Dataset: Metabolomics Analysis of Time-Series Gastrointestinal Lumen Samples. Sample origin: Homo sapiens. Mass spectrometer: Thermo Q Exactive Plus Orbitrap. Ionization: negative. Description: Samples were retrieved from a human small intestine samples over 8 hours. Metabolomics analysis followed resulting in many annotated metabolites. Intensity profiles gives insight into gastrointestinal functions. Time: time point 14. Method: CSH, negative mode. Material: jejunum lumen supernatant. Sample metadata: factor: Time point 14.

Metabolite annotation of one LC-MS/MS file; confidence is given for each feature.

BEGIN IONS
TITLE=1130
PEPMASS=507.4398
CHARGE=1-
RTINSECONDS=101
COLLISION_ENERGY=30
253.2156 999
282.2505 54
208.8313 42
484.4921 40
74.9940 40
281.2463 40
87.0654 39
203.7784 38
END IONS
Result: Composition C32H59O4-; not identified further. Class: Fatty Acyls. (p = 1.00).
Assigned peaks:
  253.2156 C16H29O2-

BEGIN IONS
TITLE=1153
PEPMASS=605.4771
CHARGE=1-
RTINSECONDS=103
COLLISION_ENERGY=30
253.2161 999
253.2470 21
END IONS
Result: Composition C37H65O6-; not identified further. Class: Fatty Acyls. (p = 0.91).
Assigned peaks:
  253.2161 C16H29O2-

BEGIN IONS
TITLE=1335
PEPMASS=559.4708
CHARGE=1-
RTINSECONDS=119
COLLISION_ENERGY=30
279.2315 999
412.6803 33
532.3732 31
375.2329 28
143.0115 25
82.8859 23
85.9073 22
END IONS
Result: Composition C36H63O4-; not identified further. (p = 0.93).
Assigned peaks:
  279.2315 C18H31O2-

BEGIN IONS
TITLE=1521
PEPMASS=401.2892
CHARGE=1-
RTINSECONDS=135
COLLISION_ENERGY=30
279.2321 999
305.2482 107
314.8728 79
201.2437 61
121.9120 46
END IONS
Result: Composition C22H41O6-; not identified further. (p = 0.92).
Assigned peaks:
  279.2321 C18H31O2-
  305.2482 C20H33O2- (loss of C2H8O4)

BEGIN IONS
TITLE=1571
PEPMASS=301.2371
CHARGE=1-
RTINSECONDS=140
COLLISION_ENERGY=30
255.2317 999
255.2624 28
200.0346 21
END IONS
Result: Composition C17H33O4-; not identified further. Class: Fatty Acyls. (p = 0.94).
Assigned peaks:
  255.2317 C16H31O2- (loss of CH2O2)

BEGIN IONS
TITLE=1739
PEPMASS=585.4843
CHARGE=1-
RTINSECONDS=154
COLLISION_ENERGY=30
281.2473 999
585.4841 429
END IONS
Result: Composition C36H66NaO4-; not identified further. Another ion of the same compound would help confirm this. (p = 0.97).
Assigned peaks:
  281.2473 C18H33O2-
  585.4841 precursor

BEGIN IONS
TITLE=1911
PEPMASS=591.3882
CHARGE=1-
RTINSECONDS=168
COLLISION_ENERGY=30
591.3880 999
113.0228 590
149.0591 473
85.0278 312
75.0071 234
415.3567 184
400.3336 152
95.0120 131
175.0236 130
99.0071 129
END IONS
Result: Composition C34H55O8-; not identified further. Class: Prenol lipids. (p = 0.97).
Assigned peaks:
  99.0071 C4H3O3-
  113.0228 C5H5O3-
  149.0591 C9H9O2-
  175.0236 C6H7O6-
  400.3336 C27H44O2-•
  415.3567 C28H47O2-
  591.3880 precursor

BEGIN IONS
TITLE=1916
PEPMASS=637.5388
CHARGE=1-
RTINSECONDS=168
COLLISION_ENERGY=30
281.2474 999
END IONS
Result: Composition C39H73O6-; not identified further. (p = 0.98).
Assigned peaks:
  281.2474 C18H33O2-

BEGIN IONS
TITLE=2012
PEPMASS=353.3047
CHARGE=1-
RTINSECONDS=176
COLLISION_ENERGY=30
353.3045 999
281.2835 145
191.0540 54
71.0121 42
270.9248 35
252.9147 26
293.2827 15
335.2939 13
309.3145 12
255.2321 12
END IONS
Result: Composition C22H41O3-; not identified further. Class: Fatty Acyls. (p = 1.00).
Assigned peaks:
  255.2321 C16H31O2- (loss of C6H10O)
  281.2835 C19H37O- (loss of C3H4O2)
  293.2827 C20H37O- (loss of C2H4O2)
  309.3145 C21H41O- (loss of CO2)
  335.2939 C22H39O2- (loss of H2O)
  353.3045 precursor

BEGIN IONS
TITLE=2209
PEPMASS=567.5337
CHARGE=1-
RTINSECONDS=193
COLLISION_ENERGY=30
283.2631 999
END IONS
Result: Composition C36H71O4-; not identified further. (p = 0.98).
Assigned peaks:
  283.2631 C18H35O2-

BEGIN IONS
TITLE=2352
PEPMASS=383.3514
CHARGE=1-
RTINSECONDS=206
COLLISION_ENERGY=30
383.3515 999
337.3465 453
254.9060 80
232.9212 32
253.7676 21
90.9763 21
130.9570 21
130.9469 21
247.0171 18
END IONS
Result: Composition C24H47O3-; not identified further. Class: Fatty Acyls. (p = 1.00).
Assigned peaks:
  337.3465 C23H45O- (loss of CH2O2)
  383.3515 precursor

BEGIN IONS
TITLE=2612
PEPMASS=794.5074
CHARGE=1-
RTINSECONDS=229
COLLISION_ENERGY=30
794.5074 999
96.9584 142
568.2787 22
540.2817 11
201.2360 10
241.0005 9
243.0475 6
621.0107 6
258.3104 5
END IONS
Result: Ion C40H76NO12S-, likely [M-H]- of C40H77NO12S; structure open. Class: Sphingolipids. (p = 0.97).
Assigned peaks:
  96.9584 HO4S-
  241.0005 C6H9O8S-
  243.0475 C14H11O2S-
  540.2817 C24H46NO10S-
  568.2787 C25H46NO11S-
  794.5074 precursor

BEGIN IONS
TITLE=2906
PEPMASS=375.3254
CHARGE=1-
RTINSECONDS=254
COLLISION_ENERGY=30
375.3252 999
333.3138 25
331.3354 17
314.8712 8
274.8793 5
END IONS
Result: Ion C25H43O2-, likely [M-H]- of C25H44O2; structure open. (p = 0.96).
Assigned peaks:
  331.3354 C24H43- (loss of CO2)
  333.3138 C23H41O- (loss of C2H2O)
  375.3252 precursor
Candidates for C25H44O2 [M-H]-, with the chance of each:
  5-Nonadecylresorcinol, CCCCCCCCCCCCCCCCCCCc1cc(O)cc(O)c1 (45%)
  CC(C)CCCCCCCCCCCCCCCCc1cc(O)cc(O)c1 (in silico) (7%)
  CC(C)(C)CCCCCCc1c(O)cc(O)cc1CCCCCC(C)(C)C (4%)
  CC(C)(C)CCCCCCc1cc(O)cc(O)c1CCCCCC(C)(C)C (3%)
  none of these (41%)

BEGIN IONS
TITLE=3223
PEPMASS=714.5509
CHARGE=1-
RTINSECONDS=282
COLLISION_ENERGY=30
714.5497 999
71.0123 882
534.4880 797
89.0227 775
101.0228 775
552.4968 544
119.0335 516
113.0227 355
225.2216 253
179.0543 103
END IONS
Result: Composition C40H76NO9-; not identified further. Class: Sphingolipids. (p = 0.98).
Assigned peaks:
  71.0123 C3H3O2-
  89.0227 C3H5O3-
  101.0228 C4H5O3-
  113.0227 C5H5O3-
  119.0335 C4H7O4-
  179.0543 C6H11O6-
  225.2216 C15H29O-
  534.4880 C34H64NO3-
  552.4968 C34H66NO4-
  714.5497 precursor

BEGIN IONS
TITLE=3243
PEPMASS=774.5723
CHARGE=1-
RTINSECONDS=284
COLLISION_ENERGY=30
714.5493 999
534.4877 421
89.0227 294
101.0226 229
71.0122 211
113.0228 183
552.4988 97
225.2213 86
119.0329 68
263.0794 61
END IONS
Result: Tentative: HexCer 34:1;O3 (C40H77NO9, [M+CH3COO]-). Class: hexosylceramide.
Assigned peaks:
  101.0226 C4H5O3-
  113.0228 C5H5O3-
  225.2213 C15H29O-
  534.4877 C34H64NO3-
  552.4988 C34H66NO4-
  714.5493 C40H76NO9- (loss of C2H4O2)

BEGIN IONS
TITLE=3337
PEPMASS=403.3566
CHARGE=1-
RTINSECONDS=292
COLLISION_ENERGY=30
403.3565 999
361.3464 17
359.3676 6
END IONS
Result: Composition C27H47O2-; not identified further. (p = 0.97).
Assigned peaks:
  359.3676 C26H47- (loss of CO2)
  361.3464 C25H45O- (loss of C2H2O)
  403.3565 precursor

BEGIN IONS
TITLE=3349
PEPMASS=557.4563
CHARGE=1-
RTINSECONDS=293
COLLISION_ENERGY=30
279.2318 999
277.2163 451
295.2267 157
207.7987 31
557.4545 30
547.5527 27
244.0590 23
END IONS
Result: Composition C36H61O4-; not identified further. Class: Fatty Acyls. (p = 1.00).
Assigned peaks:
  277.2163 C18H29O2-
  279.2318 C18H31O2-
  295.2267 C18H31O3-
  557.4545 precursor

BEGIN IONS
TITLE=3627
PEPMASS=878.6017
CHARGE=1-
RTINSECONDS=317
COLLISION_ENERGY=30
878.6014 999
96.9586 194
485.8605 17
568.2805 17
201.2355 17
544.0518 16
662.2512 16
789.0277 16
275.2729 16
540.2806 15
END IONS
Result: Ion C46H88NO12S-, likely [M-H]- of C46H89NO12S; structure open. Class: Sphingolipids. (p = 0.95).
Assigned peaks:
  96.9586 HO4S-
  275.2729 C20H35-
  540.2806 C24H46NO10S-
  878.6014 precursor

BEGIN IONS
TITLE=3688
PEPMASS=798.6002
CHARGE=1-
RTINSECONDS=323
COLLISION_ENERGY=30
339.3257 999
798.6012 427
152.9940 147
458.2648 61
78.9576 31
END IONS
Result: Ion C45H85NO8P-, likely [M-H]- of C45H86NO8P; structure open. Class: Glycerophospholipids. (p = 1.00).
Assigned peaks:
  152.9940 C3H6O5P-
  339.3257 C22H43O2-
  458.2648 C23H41NO6P-
  798.6012 precursor
Candidates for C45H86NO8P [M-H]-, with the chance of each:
  CCCCCC=CCC=CCCCCCCCC(=O)NCCOP(=O)(O)OCC(O)COC(=O)CCCCCCCCCCCCCCCCCCCCC (44%)
  CCCC=CCC=CCCCCCCCC(=O)NCCOP(=O)(O)OCC(O)COC(=O)CCCCCCCCCCCCCCCCCCCCCCC (6%)
  CCCCCC=CCC=CCCCCCCCCCCCC(=O)NCCOP(=O)(O)OCC(O)COC(=O)CCCCCCCCCCCCCCCCC (4%)
  CCCCC=CCC=CCCCCCCCC(=O)NCCOP(=O)(O)OCC(O)COC(=O)CCCCCCCCCCCCCCCCCCCCCC (3%)
  none of these (43%)

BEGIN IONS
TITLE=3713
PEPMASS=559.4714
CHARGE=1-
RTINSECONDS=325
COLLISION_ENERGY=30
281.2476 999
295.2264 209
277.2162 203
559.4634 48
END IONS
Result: Composition C36H63O4-; not identified further. Class: Fatty Acyls. (p = 1.00).
Assigned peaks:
  277.2162 C18H29O2-
  281.2476 C18H33O2-
  295.2264 C18H31O3-
  559.4634 precursor

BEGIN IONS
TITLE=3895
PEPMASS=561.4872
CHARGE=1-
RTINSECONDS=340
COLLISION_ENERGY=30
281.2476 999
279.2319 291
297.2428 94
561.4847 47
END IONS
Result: Composition C36H65O4-; not identified further. Class: Fatty Acyls. (p = 1.00).
Assigned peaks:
  279.2319 C18H31O2-
  281.2476 C18H33O2-
  297.2428 C18H33O3-
  561.4847 precursor

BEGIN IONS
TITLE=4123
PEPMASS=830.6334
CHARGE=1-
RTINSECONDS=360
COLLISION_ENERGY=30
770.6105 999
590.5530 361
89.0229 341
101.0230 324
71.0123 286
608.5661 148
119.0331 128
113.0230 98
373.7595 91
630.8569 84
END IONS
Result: Ion C46H88NO11-, likely [M+CH3COO]- of C44H85NO9; structure open. Class: Fatty Acyls. (p = 0.99).
Assigned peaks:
  71.0123 C3H3O2-
  89.0229 C3H5O3-
  101.0230 C4H5O3-
  113.0230 C5H5O3-
  119.0331 C4H7O4-
  770.6105 C44H84NO9- (loss of C2H4O2)
